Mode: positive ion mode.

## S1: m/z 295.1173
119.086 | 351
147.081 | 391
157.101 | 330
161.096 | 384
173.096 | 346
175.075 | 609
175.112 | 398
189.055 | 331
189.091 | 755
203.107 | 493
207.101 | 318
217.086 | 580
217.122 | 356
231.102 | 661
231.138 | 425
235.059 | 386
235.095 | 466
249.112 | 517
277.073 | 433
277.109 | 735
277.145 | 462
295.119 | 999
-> Tentative composition C15H19O6+. Estimated probability 0.79. Retention 204 s.
Fragment ions: m/z 295.119 C15H19O6+ (precursor); m/z 277.109 C15H17O5+ loss of H2O; m/z 249.112 C14H17O4+ loss of CH2O2; m/z 231.102 C14H15O3+ loss of CH2O2 + H2O; m/z 217.086 C13H13O3+ loss of C2H6O3; m/z 203.107 C13H15O2+ loss of C2H4O4; m/z 189.091 C12H13O2+ loss of C3H6O4; m/z 189.055 C11H9O3+ loss of C4H10O3; m/z 175.112 C12H15O+ loss of C3H4O5; m/z 175.075 C11H11O2+ loss of C4H8O4; m/z 173.096 C12H13O+ loss of C3H6O5; m/z 161.096 C11H13O+ loss of C4H6O5; m/z 157.101 C12H13+ loss of C3H6O6; m/z 147.081 C10H11O+ loss of C5H8O5; m/z 119.086 C9H11+ loss of C6H8O6

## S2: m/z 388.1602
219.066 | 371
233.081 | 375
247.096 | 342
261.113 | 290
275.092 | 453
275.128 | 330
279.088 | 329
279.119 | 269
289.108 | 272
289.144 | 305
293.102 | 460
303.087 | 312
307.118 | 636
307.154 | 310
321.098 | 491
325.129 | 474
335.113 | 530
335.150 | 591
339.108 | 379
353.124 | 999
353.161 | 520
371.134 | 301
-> Likely formula C17H22O9 ([M+NH4]+, ion C17H26NO9+). Estimated probability 0.96. Retention 206 s.
Fragment ions: m/z 371.134 C17H23O9+ loss of NH3; m/z 353.124 C17H21O8+ loss of H2O + NH3; m/z 339.108 C16H19O8+ loss of CH7NO; m/z 335.113 C17H19O7+ loss of 2 H2O + NH3; m/z 325.129 C16H21O7+ loss of CH5NO2; m/z 321.098 C16H17O7+ loss of CH9NO2; m/z 307.118 C16H19O6+ loss of CH7NO3; m/z 303.087 C16H15O6+ loss of CH11NO3; m/z 293.102 C15H17O6+ loss of C2H9NO3; m/z 289.108 C16H17O5+ loss of CH9NO4; m/z 279.088 C14H15O6+ loss of C3H11NO3; m/z 275.128 C16H19O4+ loss of CH7NO5; m/z 275.092 C15H15O5+ loss of C2H11NO4; m/z 261.113 C15H17O4+ loss of C2H9NO5; m/z 247.096 C14H15O4+ loss of C3H11NO5

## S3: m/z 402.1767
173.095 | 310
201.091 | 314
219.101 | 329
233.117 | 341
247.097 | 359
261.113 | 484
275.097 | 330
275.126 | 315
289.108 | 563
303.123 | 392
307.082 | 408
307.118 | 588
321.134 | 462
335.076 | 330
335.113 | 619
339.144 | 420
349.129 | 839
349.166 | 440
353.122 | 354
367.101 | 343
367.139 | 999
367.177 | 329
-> Likely formula C18H24O9 ([M+NH4]+, ion C18H28NO9+). Estimated probability 0.96. Retention 209 s.
Fragment ions: m/z 367.139 C18H23O8+ loss of H2O + NH3; m/z 349.129 C18H21O7+ loss of 2 H2O + NH3; m/z 339.144 C17H23O7+ loss of CH5NO2; m/z 335.113 C17H19O7+ loss of CH9NO2; m/z 321.134 C17H21O6+ loss of CH7NO3; m/z 307.118 C16H19O6+ loss of C2H9NO3; m/z 307.082 C15H15O7+ loss of C3H13NO2; m/z 303.123 C17H19O5+ loss of CH9NO4; m/z 289.108 C16H17O5+ loss of C2H11NO4; m/z 261.113 C15H17O4+ loss of C3H11NO5; m/z 233.117 C14H17O3+ loss of C4H11NO6

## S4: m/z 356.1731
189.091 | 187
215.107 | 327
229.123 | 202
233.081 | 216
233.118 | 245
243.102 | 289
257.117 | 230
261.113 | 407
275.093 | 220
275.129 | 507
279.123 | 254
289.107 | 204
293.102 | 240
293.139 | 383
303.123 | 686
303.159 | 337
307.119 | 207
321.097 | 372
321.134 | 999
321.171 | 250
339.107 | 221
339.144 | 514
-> Likely formula C17H22O7 ([M+NH4]+, ion C17H26NO7+). Estimated probability 0.94. Retention 210 s.
Fragment ions: m/z 339.144 C17H23O7+ loss of NH3; m/z 321.134 C17H21O6+ loss of H2O + NH3; m/z 307.119 C16H19O6+ loss of CH7NO; m/z 303.123 C17H19O5+ loss of 2 H2O + NH3; m/z 293.139 C16H21O5+ loss of CH5NO2; m/z 293.102 C15H17O6+ loss of C2H9NO; m/z 289.107 C16H17O5+ loss of CH9NO2; m/z 279.123 C15H19O5+ loss of C2H7NO2; m/z 275.129 C16H19O4+ loss of CH7NO3; m/z 275.093 C15H15O5+ loss of C2H11NO2; m/z 261.113 C15H17O4+ loss of C2H9NO3; m/z 257.117 C16H17O3+ loss of CH9NO4; m/z 243.102 C15H15O3+ loss of C2H11NO4; m/z 233.118 C14H17O3+ loss of C3H9NO4; m/z 229.123 C15H17O2+ loss of C2H9NO5; m/z 215.107 C14H15O2+ loss of C3H11NO5; m/z 189.091 C12H13O2+ loss of C5H13NO5

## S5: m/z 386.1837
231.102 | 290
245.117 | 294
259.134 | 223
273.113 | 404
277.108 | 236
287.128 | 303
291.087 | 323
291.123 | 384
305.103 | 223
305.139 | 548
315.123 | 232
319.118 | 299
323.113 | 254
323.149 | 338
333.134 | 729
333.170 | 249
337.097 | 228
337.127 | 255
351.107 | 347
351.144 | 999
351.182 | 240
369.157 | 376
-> Likely formula C18H24O8 ([M+NH4]+, ion C18H28NO8+). Estimated probability 0.99. Retention 212 s.
Fragment ions: m/z 369.157 C18H25O8+ loss of NH3; m/z 351.144 C18H23O7+ loss of H2O + NH3; m/z 333.134 C18H21O6+ loss of 2 H2O + NH3; m/z 323.149 C17H23O6+ loss of CH5NO2; m/z 323.113 C16H19O7+ loss of C2H9NO; m/z 319.118 C17H19O6+ loss of CH9NO2; m/z 315.123 C18H19O5+ loss of H9NO3; m/z 305.139 C17H21O5+ loss of CH7NO3; m/z 305.103 C16H17O6+ loss of C2H11NO2; m/z 291.123 C16H19O5+ loss of C2H9NO3; m/z 291.087 C15H15O6+ loss of C3H13NO2; m/z 287.128 C17H19O4+ loss of CH9NO4; m/z 277.108 C15H17O5+ loss of C3H11NO3; m/z 273.113 C16H17O4+ loss of C2H11NO4; m/z 259.134 C16H19O3+ loss of C2H9NO5; m/z 245.117 C15H17O3+ loss of C3H11NO5

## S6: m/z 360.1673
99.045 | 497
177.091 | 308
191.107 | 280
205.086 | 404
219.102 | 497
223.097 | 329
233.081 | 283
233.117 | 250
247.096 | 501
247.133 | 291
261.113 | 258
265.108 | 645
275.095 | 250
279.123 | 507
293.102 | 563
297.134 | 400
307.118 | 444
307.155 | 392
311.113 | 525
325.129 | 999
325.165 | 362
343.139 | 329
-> Likely formula C16H22O8 ([M+NH4]+, ion C16H26NO8+). Estimated probability 0.94. Retention 213 s.
Fragment ions: m/z 343.139 C16H23O8+ loss of NH3; m/z 325.129 C16H21O7+ loss of H2O + NH3; m/z 311.113 C15H19O7+ loss of CH7NO; m/z 307.118 C16H19O6+ loss of 2 H2O + NH3; m/z 297.134 C15H21O6+ loss of CH5NO2; m/z 293.102 C15H17O6+ loss of CH9NO2; m/z 279.123 C15H19O5+ loss of CH7NO3; m/z 265.108 C14H17O5+ loss of C2H9NO3; m/z 261.113 C15H17O4+ loss of CH9NO4; m/z 247.133 C15H19O3+ loss of CH7NO5; m/z 247.096 C14H15O4+ loss of C2H11NO4; m/z 233.117 C14H17O3+ loss of C2H9NO5; m/z 233.081 C13H13O4+ loss of C3H13NO4; m/z 223.097 C12H15O4+ loss of C4H11NO4; m/z 219.102 C13H15O3+ loss of C3H11NO5; m/z 191.107 C12H15O2+ loss of C4H11NO6; m/z 177.091 C11H13O2+ loss of C5H13NO6; m/z 99.045 C5H7O2+

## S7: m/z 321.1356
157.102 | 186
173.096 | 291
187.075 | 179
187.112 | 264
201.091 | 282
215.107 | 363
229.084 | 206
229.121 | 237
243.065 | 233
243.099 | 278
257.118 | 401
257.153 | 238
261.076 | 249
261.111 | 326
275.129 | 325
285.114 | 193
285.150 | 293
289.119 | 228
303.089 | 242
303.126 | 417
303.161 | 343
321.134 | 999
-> Composition C17H21O6+; not identified further. Estimated probability 0.99. Retention 213 s.
Fragment ions: m/z 321.134 C17H21O6+ (precursor); m/z 303.126 C17H19O5+ loss of H2O; m/z 285.114 C17H17O4+ loss of 2 H2O; m/z 275.129 C16H19O4+ loss of CH2O2; m/z 261.076 C14H13O5+ loss of C3H8O; m/z 257.118 C16H17O3+ loss of CH2O2 + H2O; m/z 243.065 C14H11O4+ loss of C3H10O2; m/z 215.107 C14H15O2+ loss of C3H6O4; m/z 201.091 C13H13O2+ loss of C4H8O4; m/z 187.112 C13H15O+ loss of C4H6O5; m/z 187.075 C12H11O2+ loss of C5H10O4; m/z 173.096 C12H13O+ loss of C5H8O5; m/z 157.102 C12H13+ loss of C5H8O6
Candidates for C17H20O6 [M+H]+, with the chance of each: Oidiolactone A, COC1OC(=O)C=C2C3(C)CCCC4(C)C(=O)OC(C43)C3OC213: 19%; Oidiolactone I, COC(=O)C=C1C2(C)CCCC3(C)C(=O)OC(C32)C2OC12C=O: 13%; none of these: 68%

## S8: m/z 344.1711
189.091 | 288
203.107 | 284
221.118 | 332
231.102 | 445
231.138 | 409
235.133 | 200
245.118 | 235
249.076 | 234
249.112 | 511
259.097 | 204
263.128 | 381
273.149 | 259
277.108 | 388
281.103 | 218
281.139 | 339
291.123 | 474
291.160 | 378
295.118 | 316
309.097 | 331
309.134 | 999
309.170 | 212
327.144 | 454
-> Likely formula C16H22O7 ([M+NH4]+, ion C16H26NO7+). Estimated probability 0.97. Retention 214 s.
Fragment ions: m/z 327.144 C16H23O7+ loss of NH3; m/z 309.134 C16H21O6+ loss of H2O + NH3; m/z 295.118 C15H19O6+ loss of CH7NO; m/z 291.123 C16H19O5+ loss of 2 H2O + NH3; m/z 281.139 C15H21O5+ loss of CH5NO2; m/z 281.103 C14H17O6+ loss of C2H9NO; m/z 277.108 C15H17O5+ loss of CH9NO2; m/z 263.128 C15H19O4+ loss of CH7NO3; m/z 259.097 C15H15O4+ loss of CH11NO3; m/z 249.112 C14H17O4+ loss of C2H9NO3; m/z 249.076 C13H13O5+ loss of C3H13NO2; m/z 245.118 C15H17O3+ loss of CH9NO4; m/z 235.133 C14H19O3+ loss of C2H7NO4; m/z 231.138 C15H19O2+ loss of CH7NO5; m/z 231.102 C14H15O3+ loss of C2H11NO4; m/z 221.118 C13H17O3+ loss of C3H9NO4; m/z 203.107 C13H15O2+ loss of C3H11NO5; m/z 189.091 C12H13O2+ loss of C4H13NO5

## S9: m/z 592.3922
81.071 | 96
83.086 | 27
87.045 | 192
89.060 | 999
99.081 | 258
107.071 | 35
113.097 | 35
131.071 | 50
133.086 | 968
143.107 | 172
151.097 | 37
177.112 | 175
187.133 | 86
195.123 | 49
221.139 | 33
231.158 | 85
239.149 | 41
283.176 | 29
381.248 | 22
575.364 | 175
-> Likely formula C26H54O13 ([M+NH4]+, ion C26H58NO13+). Likely class: Organooxygen compounds. Estimated probability 0.99. Retention 214 s.
Fragment ions: m/z 575.364 C26H55O13+ loss of NH3; m/z 239.149 C10H23O6+; m/z 195.123 C8H19O5+; m/z 187.133 C10H19O3+; m/z 177.112 C8H17O4+; m/z 143.107 C8H15O2+; m/z 133.086 C6H13O3+; m/z 131.071 C6H11O3+; m/z 99.081 C6H11O+; m/z 89.060 C4H9O2+; m/z 87.045 C4H7O2+; m/z 81.071 C6H9+

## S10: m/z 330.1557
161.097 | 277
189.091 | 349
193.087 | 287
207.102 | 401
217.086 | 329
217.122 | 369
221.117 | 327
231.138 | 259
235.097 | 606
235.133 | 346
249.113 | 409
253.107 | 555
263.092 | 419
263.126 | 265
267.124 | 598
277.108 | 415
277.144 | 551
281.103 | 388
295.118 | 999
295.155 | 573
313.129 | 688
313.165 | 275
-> Likely formula C15H20O7 ([M+NH4]+, ion C15H24NO7+). Estimated probability 0.98. Retention 217 s.
Fragment ions: m/z 313.129 C15H21O7+ loss of NH3; m/z 295.118 C15H19O6+ loss of H2O + NH3; m/z 281.103 C14H17O6+ loss of CH7NO; m/z 277.108 C15H17O5+ loss of 2 H2O + NH3; m/z 267.124 C14H19O5+ loss of CH5NO2; m/z 263.092 C14H15O5+ loss of CH9NO2; m/z 253.107 C13H17O5+ loss of C2H7NO2; m/z 249.113 C14H17O4+ loss of CH7NO3; m/z 235.133 C14H19O3+ loss of CH5NO4; m/z 235.097 C13H15O4+ loss of C2H9NO3; m/z 221.117 C13H17O3+ loss of C2H7NO4; m/z 217.122 C14H17O2+ loss of CH7NO5; m/z 217.086 C13H13O3+ loss of C2H11NO4; m/z 207.102 C12H15O3+ loss of C3H9NO4; m/z 193.087 C11H13O3+ loss of C4H11NO4; m/z 189.091 C12H13O2+ loss of C3H11NO5; m/z 161.097 C11H13O+ loss of C4H11NO6

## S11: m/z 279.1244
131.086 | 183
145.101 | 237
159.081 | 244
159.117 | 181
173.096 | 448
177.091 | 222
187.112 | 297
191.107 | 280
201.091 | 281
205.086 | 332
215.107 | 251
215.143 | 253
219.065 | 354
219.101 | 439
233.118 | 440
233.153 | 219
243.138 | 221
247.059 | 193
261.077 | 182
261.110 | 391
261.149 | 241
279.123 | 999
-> Composition C15H19O5+; not identified further. Estimated probability 1.00. Retention 218 s.
Fragment ions: m/z 279.123 C15H19O5+ (precursor); m/z 233.118 C14H17O3+ loss of CH2O2; m/z 219.101 C13H15O3+ loss of C2H4O2; m/z 219.065 C12H11O4+ loss of C3H8O; m/z 215.107 C14H15O2+ loss of CH2O2 + H2O; m/z 205.086 C12H13O3+ loss of C3H6O2; m/z 201.091 C13H13O2+ loss of C2H6O3; m/z 191.107 C12H15O2+ loss of C3H4O3; m/z 187.112 C13H15O+ loss of C2H4O4; m/z 177.091 C11H13O2+ loss of C4H6O3; m/z 173.096 C12H13O+ loss of C3H6O4; m/z 159.117 C12H15+ loss of C3H4O5; m/z 159.081 C11H11O+ loss of C4H8O4; m/z 145.101 C11H13+ loss of C4H6O5; m/z 131.086 C10H11+ loss of C5H8O5

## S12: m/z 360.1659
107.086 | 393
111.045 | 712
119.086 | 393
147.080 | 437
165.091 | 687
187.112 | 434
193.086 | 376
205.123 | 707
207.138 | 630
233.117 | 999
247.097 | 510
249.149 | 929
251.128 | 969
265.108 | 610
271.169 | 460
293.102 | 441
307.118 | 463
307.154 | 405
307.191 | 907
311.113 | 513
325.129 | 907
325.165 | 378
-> Likely formula C16H22O8 ([M+NH4]+, ion C16H26NO8+). Estimated probability 0.97. Retention 218 s.
Fragment ions: m/z 325.129 C16H21O7+ loss of H2O + NH3; m/z 311.113 C15H19O7+ loss of CH7NO; m/z 307.118 C16H19O6+ loss of 2 H2O + NH3; m/z 293.102 C15H17O6+ loss of CH9NO2; m/z 265.108 C14H17O5+ loss of C2H9NO3; m/z 251.128 C14H19O4+ loss of C2H7NO4; m/z 249.149 C15H21O3+ loss of CH5NO5; m/z 247.097 C14H15O4+ loss of C2H11NO4; m/z 233.117 C14H17O3+ loss of C2H9NO5; m/z 207.138 C13H19O2+ loss of C3H7NO6; m/z 205.123 C13H17O2+ loss of C3H9NO6; m/z 193.086 C11H13O3+ loss of C5H13NO5; m/z 187.112 C13H15O+ loss of C3H11NO7; m/z 165.091 C10H13O2+ loss of C6H13NO6; m/z 147.080 C10H11O+; m/z 119.086 C9H11+; m/z 111.045 C6H7O2+; m/z 107.086 C8H11+

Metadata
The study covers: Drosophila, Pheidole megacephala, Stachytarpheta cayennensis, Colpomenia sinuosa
Instrument: Q Exactive
Sample: method: C18 reverse phase, positive mode, Q Exactive; latitude and longitude as deposited: 21.62 N, 158.02 W; material: seawater dissolved organic matter; extract: methanol (100%)
Data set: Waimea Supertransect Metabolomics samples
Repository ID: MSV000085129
